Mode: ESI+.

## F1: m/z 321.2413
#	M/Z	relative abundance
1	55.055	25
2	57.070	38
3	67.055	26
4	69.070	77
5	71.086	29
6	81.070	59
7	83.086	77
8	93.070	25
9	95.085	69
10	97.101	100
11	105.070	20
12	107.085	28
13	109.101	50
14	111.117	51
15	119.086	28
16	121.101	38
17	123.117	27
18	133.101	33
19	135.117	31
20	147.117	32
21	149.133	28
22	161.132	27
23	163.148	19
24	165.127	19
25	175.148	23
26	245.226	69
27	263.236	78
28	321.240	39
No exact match. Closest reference: FA 18:2;O ([M+H-H2O]+ 279.2319), shifted by +42.0106 (+C2H2O). Ion formula C20H33O3+. Treat the relationship as a lead only. It comes off at 5.3 min.
Assigned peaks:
- m/z 321.240 C20H33O3+ precursor
- m/z 263.236 C18H31O+ loss of C2H2O2
- m/z 245.226 C18H29+ loss of C2H4O3
- m/z 175.148 C13H19+
- m/z 165.127 C11H17O+
- m/z 163.148 C12H19+
- m/z 161.132 C12H17+
- m/z 149.133 C11H17+
- m/z 147.117 C11H15+
- m/z 135.117 C10H15+
- m/z 133.101 C10H13+
- m/z 123.117 C9H15+
- m/z 119.086 C9H11+
- m/z 111.117 C8H15+
- m/z 109.101 C8H13+
- m/z 107.085 C8H11+
- m/z 105.070 C8H9+
- m/z 97.101 C7H13+
- m/z 95.085 C7H11+
- m/z 93.070 C7H9+
- m/z 83.086 C6H11+
- m/z 81.070 C6H9+
- m/z 71.086 C5H11+
- m/z 69.070 C5H9+
- m/z 67.055 C5H7+
- m/z 57.070 C4H9+
- m/z 55.055 C4H7+

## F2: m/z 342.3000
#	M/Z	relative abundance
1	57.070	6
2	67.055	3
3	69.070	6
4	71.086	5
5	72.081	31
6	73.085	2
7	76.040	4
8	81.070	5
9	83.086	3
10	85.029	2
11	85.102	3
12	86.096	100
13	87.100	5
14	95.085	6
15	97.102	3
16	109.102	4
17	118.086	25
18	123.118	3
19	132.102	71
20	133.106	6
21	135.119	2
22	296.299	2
[M+H]+ of C20H39NO3. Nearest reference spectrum Leu-C14:0, CCCCCCCCCCCCCC(=O)NC(CC(C)C)C(=O)O; the fit is partial, so an isomer is as likely. Chain isomers are possible. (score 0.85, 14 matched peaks). It comes off at 5.6 min.
Assigned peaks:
- m/z 132.102 C6H14NO2+
- m/z 109.102 C8H13+
- m/z 97.102 C7H13+
- m/z 95.085 C7H11+
- m/z 86.096 C5H12N+
- m/z 85.102 C6H13+
- m/z 83.086 C6H11+
- m/z 81.070 C6H9+
- m/z 71.086 C5H11+
- m/z 69.070 C5H9+
- m/z 67.055 C5H7+
- m/z 57.070 C4H9+

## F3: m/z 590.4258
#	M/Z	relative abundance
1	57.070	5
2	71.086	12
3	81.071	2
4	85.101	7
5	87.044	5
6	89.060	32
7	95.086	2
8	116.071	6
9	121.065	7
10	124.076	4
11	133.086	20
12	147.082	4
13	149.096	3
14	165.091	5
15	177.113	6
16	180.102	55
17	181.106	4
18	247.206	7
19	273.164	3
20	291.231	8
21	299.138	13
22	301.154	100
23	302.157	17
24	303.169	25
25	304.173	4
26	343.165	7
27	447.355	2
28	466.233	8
Ion formula C31H60NO9+; adduct and structure open. It comes off at 5.4 min.
Assigned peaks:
- m/z 301.154 C14H23NO6+•
- m/z 299.138 C14H21NO6+•
- m/z 291.231 C19H31O2+
- m/z 247.206 C17H27O+
- m/z 180.102 C10H14NO2+
- m/z 165.091 C10H13O2+
- m/z 121.065 C8H9O+
- m/z 87.044 C4H7O2+
- m/z 85.101 C6H13+
- m/z 71.086 C5H11+
- m/z 57.070 C4H9+

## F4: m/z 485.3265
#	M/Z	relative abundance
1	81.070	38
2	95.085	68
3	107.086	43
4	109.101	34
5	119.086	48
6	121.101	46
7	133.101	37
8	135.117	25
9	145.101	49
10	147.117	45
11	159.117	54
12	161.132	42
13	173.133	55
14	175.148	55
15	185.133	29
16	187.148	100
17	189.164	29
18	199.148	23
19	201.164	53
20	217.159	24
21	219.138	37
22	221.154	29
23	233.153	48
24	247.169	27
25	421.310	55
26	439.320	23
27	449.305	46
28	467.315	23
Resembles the [M+H]+ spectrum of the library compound (C=C(C)C1CCC2(C(=O)O)CCC3(C)C(CCC4C5(C)CCC(=O)C(C)(C)C5C(O)CC43C)C12, m/z 471.3469); the precursor differs by +O -H2. Formula C30H44O5, [M+H]+. Probably CH2 oxidized to a carbonyl; the site is not known. The link is tentative. It comes off at 5.3 min.
Assigned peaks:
- m/z 467.315 C30H43O4+ loss of H2O
- m/z 449.305 C30H41O3+ loss of 2 H2O
- m/z 421.310 C29H41O2+ loss of CH2O2 + H2O
- m/z 233.153 C15H21O2+
- m/z 219.138 C14H19O2+
- m/z 217.159 C15H21O+
- m/z 201.164 C15H21+
- m/z 199.148 C15H19+
- m/z 189.164 C14H21+
- m/z 187.148 C14H19+
- m/z 185.133 C14H17+
- m/z 175.148 C13H19+
- m/z 173.133 C13H17+
- m/z 161.132 C12H17+
- m/z 159.117 C12H15+
- m/z 147.117 C11H15+
- m/z 145.101 C11H13+
- m/z 135.117 C10H15+
- m/z 133.101 C10H13+
- m/z 119.086 C9H11+
- m/z 109.101 C8H13+
- m/z 107.086 C8H11+
- m/z 95.085 C7H11+
- m/z 81.070 C6H9+

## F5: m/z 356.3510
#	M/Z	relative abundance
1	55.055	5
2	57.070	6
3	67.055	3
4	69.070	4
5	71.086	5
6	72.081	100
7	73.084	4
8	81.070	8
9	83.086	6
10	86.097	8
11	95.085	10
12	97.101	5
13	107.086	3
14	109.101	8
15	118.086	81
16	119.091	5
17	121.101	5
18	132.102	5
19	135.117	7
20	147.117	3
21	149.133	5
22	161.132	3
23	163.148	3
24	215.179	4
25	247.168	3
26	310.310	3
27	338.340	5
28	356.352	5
Level 3: related to the [M+H]+ ion of a known compound, CCCCCCCCCCCCCCCCCC(=O)NC(C(=O)O)C(C)C, with -CO (-27.9949 Da). That gives C22H45NO2 ([M+H]+). Treat the relationship as a lead only. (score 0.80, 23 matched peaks). It comes off at 5.7 min.
Assigned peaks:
- m/z 356.352 C22H46NO2+ precursor
- m/z 338.340 C22H44NO+ loss of H2O
- m/z 163.148 C12H19+
- m/z 161.132 C12H17+
- m/z 149.133 C11H17+
- m/z 147.117 C11H15+
- m/z 135.117 C10H15+
- m/z 118.086 C5H12NO2+
- m/z 109.101 C8H13+
- m/z 107.086 C8H11+
- m/z 97.101 C7H13+
- m/z 95.085 C7H11+
- m/z 83.086 C6H11+
- m/z 81.070 C6H9+
- m/z 72.081 C4H10N+
- m/z 71.086 C5H11+
- m/z 69.070 C5H9+
- m/z 67.055 C5H7+
- m/z 57.070 C4H9+
- m/z 55.055 C4H7+

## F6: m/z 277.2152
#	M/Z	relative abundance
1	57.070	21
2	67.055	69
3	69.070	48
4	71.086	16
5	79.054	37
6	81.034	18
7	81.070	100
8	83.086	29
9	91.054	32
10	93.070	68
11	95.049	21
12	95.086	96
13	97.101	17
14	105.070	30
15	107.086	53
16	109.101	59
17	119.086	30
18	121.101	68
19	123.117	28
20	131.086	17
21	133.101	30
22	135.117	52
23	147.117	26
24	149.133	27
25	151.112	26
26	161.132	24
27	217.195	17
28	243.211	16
No confident match or formula. It comes off at 5.3 min.

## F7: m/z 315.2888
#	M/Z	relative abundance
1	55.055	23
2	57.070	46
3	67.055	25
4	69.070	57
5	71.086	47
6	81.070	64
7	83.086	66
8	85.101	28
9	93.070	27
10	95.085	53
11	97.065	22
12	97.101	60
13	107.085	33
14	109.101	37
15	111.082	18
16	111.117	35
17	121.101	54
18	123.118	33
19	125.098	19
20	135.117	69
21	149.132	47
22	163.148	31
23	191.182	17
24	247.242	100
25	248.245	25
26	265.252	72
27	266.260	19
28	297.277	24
C19H39O3+; most likely C19H38O3 as [M+H]+. No structure assigned. It comes off at 5.8 min.
Assigned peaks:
- m/z 297.277 C19H37O2+ loss of H2O
- m/z 265.252 C18H33O+ loss of CH6O2
- m/z 247.242 C18H31+ loss of CH8O3
- m/z 163.148 C12H19+
- m/z 149.132 C11H17+
- m/z 135.117 C10H15+
- m/z 111.117 C8H15+
- m/z 111.082 C7H11O+
- m/z 109.101 C8H13+
- m/z 107.085 C8H11+
- m/z 97.101 C7H13+
- m/z 97.065 C6H9O+
- m/z 95.085 C7H11+
- m/z 93.070 C7H9+
- m/z 85.101 C6H13+
- m/z 83.086 C6H11+
- m/z 81.070 C6H9+
- m/z 71.086 C5H11+
- m/z 69.070 C5H9+
- m/z 67.055 C5H7+
- m/z 57.070 C4H9+
- m/z 55.055 C4H7+

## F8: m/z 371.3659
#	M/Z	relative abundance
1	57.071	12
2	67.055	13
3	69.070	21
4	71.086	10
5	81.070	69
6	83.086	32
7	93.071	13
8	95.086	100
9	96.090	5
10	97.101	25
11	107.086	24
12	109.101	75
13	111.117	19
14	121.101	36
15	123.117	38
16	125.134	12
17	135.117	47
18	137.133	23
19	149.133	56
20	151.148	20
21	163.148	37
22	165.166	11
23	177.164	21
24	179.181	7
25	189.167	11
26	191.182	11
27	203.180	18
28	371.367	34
Ion formula C27H47+; adduct and structure open. It comes off at 7.6 min.
Assigned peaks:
- m/z 371.367 C27H47+ precursor
- m/z 203.180 C15H23+
- m/z 179.181 C13H23+
- m/z 177.164 C13H21+
- m/z 163.148 C12H19+
- m/z 151.148 C11H19+
- m/z 149.133 C11H17+
- m/z 137.133 C10H17+
- m/z 135.117 C10H15+
- m/z 123.117 C9H15+
- m/z 111.117 C8H15+
- m/z 109.101 C8H13+
- m/z 107.086 C8H11+
- m/z 97.101 C7H13+
- m/z 95.086 C7H11+
- m/z 93.071 C7H9+
- m/z 83.086 C6H11+
- m/z 81.070 C6H9+
- m/z 71.086 C5H11+
- m/z 69.070 C5H9+
- m/z 67.055 C5H7+
- m/z 57.071 C4H9+

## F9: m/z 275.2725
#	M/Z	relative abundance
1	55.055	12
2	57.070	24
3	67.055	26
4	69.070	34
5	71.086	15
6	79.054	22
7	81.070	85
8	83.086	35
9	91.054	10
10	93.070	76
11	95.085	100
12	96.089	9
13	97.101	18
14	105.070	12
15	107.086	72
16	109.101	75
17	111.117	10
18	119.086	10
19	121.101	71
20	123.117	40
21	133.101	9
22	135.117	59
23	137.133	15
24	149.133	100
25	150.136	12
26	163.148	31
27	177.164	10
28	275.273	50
Ion formula C20H35+; adduct and structure open. It comes off at 5.2 min.
Assigned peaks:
- m/z 275.273 C20H35+ precursor
- m/z 177.164 C13H21+ loss of C7H14
- m/z 163.148 C12H19+
- m/z 149.133 C11H17+
- m/z 137.133 C10H17+
- m/z 135.117 C10H15+
- m/z 133.101 C10H13+
- m/z 123.117 C9H15+
- m/z 119.086 C9H11+
- m/z 111.117 C8H15+
- m/z 109.101 C8H13+
- m/z 107.086 C8H11+
- m/z 105.070 C8H9+
- m/z 97.101 C7H13+
- m/z 95.085 C7H11+
- m/z 93.070 C7H9+
- m/z 91.054 C7H7+
- m/z 83.086 C6H11+
- m/z 81.070 C6H9+
- m/z 79.054 C6H7+
- m/z 71.086 C5H11+
- m/z 69.070 C5H9+
- m/z 67.055 C5H7+
- m/z 57.070 C4H9+
- m/z 55.055 C4H7+

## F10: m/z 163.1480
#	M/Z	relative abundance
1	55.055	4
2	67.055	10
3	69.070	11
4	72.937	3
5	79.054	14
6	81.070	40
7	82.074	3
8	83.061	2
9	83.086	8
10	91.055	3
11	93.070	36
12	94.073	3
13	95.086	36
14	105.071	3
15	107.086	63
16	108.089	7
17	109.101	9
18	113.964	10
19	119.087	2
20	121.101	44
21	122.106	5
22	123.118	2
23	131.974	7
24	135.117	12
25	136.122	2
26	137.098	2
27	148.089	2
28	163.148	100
Ion formula C12H19+; adduct and structure open. Possibly formed in the source. It comes off at 5.5 min.
Assigned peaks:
- m/z 163.148 C12H19+ precursor
- m/z 135.117 C10H15+ loss of C2H4
- m/z 109.101 C8H13+ loss of C4H6
- m/z 107.086 C8H11+ loss of C4H8
- m/z 105.071 C8H9+ loss of C4H10
- m/z 95.086 C7H11+ loss of C5H8
- m/z 93.070 C7H9+ loss of C5H10
- m/z 91.055 C7H7+ loss of C5H12
- m/z 83.086 C6H11+ loss of C6H8
- m/z 81.070 C6H9+ loss of C6H10
- m/z 79.054 C6H7+ loss of C6H12
- m/z 69.070 C5H9+ loss of C7H10
- m/z 67.055 C5H7+ loss of C7H12
- m/z 55.055 C4H7+

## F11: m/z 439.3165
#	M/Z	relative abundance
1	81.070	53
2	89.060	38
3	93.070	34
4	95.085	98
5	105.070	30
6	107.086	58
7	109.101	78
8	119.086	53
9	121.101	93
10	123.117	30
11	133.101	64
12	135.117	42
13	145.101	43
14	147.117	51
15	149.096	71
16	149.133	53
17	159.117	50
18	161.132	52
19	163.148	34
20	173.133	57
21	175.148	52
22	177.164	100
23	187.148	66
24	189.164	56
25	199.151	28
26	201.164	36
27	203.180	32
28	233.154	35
Ion formula C29H43O3+; adduct and structure open. It comes off at 5.3 min.
Assigned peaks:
- m/z 233.154 C15H21O2+
- m/z 203.180 C15H23+
- m/z 201.164 C15H21+
- m/z 189.164 C14H21+
- m/z 187.148 C14H19+
- m/z 177.164 C13H21+
- m/z 175.148 C13H19+
- m/z 173.133 C13H17+
- m/z 163.148 C12H19+
- m/z 161.132 C12H17+
- m/z 159.117 C12H15+
- m/z 149.133 C11H17+
- m/z 149.096 C10H13O+
- m/z 147.117 C11H15+
- m/z 145.101 C11H13+
- m/z 135.117 C10H15+
- m/z 133.101 C10H13+
- m/z 123.117 C9H15+
- m/z 119.086 C9H11+
- m/z 109.101 C8H13+
- m/z 107.086 C8H11+
- m/z 105.070 C8H9+
- m/z 95.085 C7H11+
- m/z 93.070 C7H9+
- m/z 81.070 C6H9+

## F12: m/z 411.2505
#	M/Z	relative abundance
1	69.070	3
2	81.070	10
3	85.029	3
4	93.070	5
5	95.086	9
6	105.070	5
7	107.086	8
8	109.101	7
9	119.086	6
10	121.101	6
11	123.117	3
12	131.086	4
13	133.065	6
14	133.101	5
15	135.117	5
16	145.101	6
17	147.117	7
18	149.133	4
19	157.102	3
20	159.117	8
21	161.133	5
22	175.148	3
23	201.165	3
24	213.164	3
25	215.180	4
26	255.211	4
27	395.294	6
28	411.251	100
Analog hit: 3Beta-Hydroxy-23,24-Bisnorchol-5-Enic Acid | CC(C(=O)O)C1CCC2C3CC=C4CC(O)CCC4(C)C3CCC12C | [M+Na]+ | delta +42.0106 | +C2H2O. Formula C24H36O4, [M+Na]+. Treat the relationship as a lead only. It comes off at 4.9 min.
Assigned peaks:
- m/z 411.251 C24H36NaO4+ precursor
- m/z 215.180 C16H23+
- m/z 213.164 C16H21+
- m/z 201.165 C15H21+
- m/z 175.148 C13H19+
- m/z 161.133 C12H17+
- m/z 159.117 C12H15+
- m/z 149.133 C11H17+
- m/z 147.117 C11H15+
- m/z 145.101 C11H13+
- m/z 135.117 C10H15+
- m/z 133.101 C10H13+
- m/z 133.065 C9H9O+
- m/z 131.086 C10H11+
- m/z 123.117 C9H15+
- m/z 119.086 C9H11+
- m/z 109.101 C8H13+
- m/z 107.086 C8H11+
- m/z 105.070 C8H9+
- m/z 95.086 C7H11+
- m/z 93.070 C7H9+
- m/z 81.070 C6H9+
- m/z 69.070 C5H9+

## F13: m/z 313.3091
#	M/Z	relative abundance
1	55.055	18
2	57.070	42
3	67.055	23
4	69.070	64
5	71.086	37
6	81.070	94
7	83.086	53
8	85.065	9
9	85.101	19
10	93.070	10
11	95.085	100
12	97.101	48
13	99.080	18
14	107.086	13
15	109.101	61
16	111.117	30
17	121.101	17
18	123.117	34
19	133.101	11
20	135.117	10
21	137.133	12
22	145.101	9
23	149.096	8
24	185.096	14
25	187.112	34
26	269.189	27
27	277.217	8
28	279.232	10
C20H41O2+; most likely C20H40O2 as [M+H]+. No structure assigned. It comes off at 5.3 min.
Assigned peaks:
- m/z 137.133 C10H17+
- m/z 135.117 C10H15+
- m/z 123.117 C9H15+
- m/z 111.117 C8H15+
- m/z 109.101 C8H13+
- m/z 107.086 C8H11+
- m/z 99.080 C6H11O+
- m/z 97.101 C7H13+
- m/z 95.085 C7H11+
- m/z 93.070 C7H9+
- m/z 85.101 C6H13+
- m/z 85.065 C5H9O+
- m/z 83.086 C6H11+
- m/z 81.070 C6H9+
- m/z 71.086 C5H11+
- m/z 69.070 C5H9+
- m/z 67.055 C5H7+
- m/z 57.070 C4H9+
- m/z 55.055 C4H7+

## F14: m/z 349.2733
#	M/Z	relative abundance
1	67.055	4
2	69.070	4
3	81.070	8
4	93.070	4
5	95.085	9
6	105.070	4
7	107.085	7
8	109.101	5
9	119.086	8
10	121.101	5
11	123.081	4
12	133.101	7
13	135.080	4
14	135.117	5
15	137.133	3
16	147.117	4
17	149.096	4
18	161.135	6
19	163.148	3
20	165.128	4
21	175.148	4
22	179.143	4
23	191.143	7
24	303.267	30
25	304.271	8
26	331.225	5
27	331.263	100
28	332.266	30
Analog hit: a known compound | CC1=C(CCC(C)CC(=O)O)C2(C)CCCC(C)(C)C2C(=O)C1 | [M+H]+ | delta +28.0313 | +C2H4. Ion C22H37O3+, neutral C22H36O3. The link is tentative. It comes off at 5.1 min.
Assigned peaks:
- m/z 331.263 C22H35O2+ loss of H2O
- m/z 303.267 C21H35O+ loss of CH2O2
- m/z 191.143 C13H19O+
- m/z 179.143 C12H19O+
- m/z 175.148 C13H19+
- m/z 165.128 C11H17O+
- m/z 163.148 C12H19+
- m/z 149.096 C10H13O+
- m/z 147.117 C11H15+
- m/z 137.133 C10H17+
- m/z 135.117 C10H15+
- m/z 135.080 C9H11O+
- m/z 133.101 C10H13+
- m/z 123.081 C8H11O+
- m/z 119.086 C9H11+
- m/z 109.101 C8H13+
- m/z 107.085 C8H11+
- m/z 105.070 C8H9+
- m/z 95.085 C7H11+
- m/z 93.070 C7H9+
- m/z 81.070 C6H9+

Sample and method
Organism: Mus musculus
Acquired on: Q-Exactive
Preparation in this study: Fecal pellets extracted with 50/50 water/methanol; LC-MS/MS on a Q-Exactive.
Run details: extract: 50/50 water/methanol; medium: high-fat diet; material: feces; setting: On counter; dose: 4 weeks; latitude and longitude as deposited: 32.84 N, 117.26 W; cage: 11; genotype: LDLR knockout; treatment: room air control; time: collection 2
Data set: Mouse Fecal Metabolites
